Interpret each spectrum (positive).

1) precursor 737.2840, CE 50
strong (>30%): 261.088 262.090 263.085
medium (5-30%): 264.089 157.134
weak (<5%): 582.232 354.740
Not annotated. Eluted at 583 s.

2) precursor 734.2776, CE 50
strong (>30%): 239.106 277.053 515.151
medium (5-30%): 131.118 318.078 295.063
Unassigned. Eluted at 584 s.

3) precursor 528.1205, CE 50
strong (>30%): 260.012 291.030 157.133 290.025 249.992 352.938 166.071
No confident match or formula. Eluted at 583 s.

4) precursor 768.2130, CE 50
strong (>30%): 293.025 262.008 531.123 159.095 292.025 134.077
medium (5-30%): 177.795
Unassigned. Eluted at 584 s.

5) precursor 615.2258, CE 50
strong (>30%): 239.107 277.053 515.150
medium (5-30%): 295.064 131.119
No confident match or formula. Eluted at 585 s.

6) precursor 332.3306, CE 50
strong (>30%): 91.054 [C7H7+] 332.331 [precursor] 58.065 [C3H8N+]
medium (5-30%): 240.268 [C16H34N+ loss of C7H8]
The ion is C23H42N+. Eluted at 583 s.

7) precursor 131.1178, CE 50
strong (>30%): 131.118 [precursor]
medium (5-30%): 88.076 [C4H10NO+ loss of C2H5N] 70.065 [C4H8N+ loss of C2H7NO] 44.050 [C2H6N+ loss of C4H9NO] 86.097 [C5H12N+ loss of CH3NO]
weak (<5%): 64.983
The ion is C6H15N2O+. Possibly formed in the source. Eluted at 585 s.

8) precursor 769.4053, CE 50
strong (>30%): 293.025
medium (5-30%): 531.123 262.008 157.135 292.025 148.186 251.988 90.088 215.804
Unknown. Eluted at 584 s.

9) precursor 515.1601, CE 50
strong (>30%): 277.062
The ion is C16H36KN4O8S2+. Another ion of the same compound would help confirm this. Eluted at 585 s.

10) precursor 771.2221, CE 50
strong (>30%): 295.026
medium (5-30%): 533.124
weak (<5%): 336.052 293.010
Unassigned. Eluted at 585 s.

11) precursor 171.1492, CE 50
strong (>30%): 46.065 [C2H8N+] 72.044 [C3H6NO+ loss of C6H13N] 171.150 [precursor] 89.072 [C3H9N2O+ loss of C6H10] 55.054 [C4H7+]
Likely formula C9H18N2O ([M+H]+, ion C9H19N2O+). Eluted at 586 s.
Candidates for C9H18N2O [M+H]+, with the chance of each: 3-Cyclohexyl-1,1-dimethylurea, CN(C)C(=O)NC1CCCCC1: 0.31 | other: 0.69

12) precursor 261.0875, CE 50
strong (>30%): 261.088 [precursor]
medium (5-30%): 157.133 [C8H17N2O+ (*CCN1CCN(CCO)CC1)]
weak (<5%): 84.081 [C5H10N+] 100.076 [C5H10NO+] 174.019 [C4H9NNaO3S+ loss of C4H9NO] 143.118 [C7H15N2O+ (*CN1CCN(CCO)CC1)] 131.118 [C6H15N2O+ (*N1CCN(CCO)CC1)] 112.100 128.094 153.101 [C8H13N2O+] 97.076 [C5H9N2+] 70.065 [C4H8N+]
4-(2-Hydroxyethyl)-1-piperazineethanesulfonic acid, O=S(=O)(O)CCN1CCN(CCO)CC1; C8H18N2O4S, [M+Na]+. No standard was run. Eluted at 583 s.
Candidates for C8H18N2O4S [M+Na]+, with the chance of each: 4-(2-Hydroxyethyl)-1-piperazineethanesulfonic acid, O=S(=O)(O)CCN1CCN(CCO)CC1: 0.98 | other: 0.02

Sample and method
MS platform: Thermo Orbitrap Exploris 240
Run type: pooled QC
This injection: material: Red blood cells; chromatography: HILIC; Atlantis Premier BEH Z-HILIC (100 x 2.1mm, 1.7um)
Dataset: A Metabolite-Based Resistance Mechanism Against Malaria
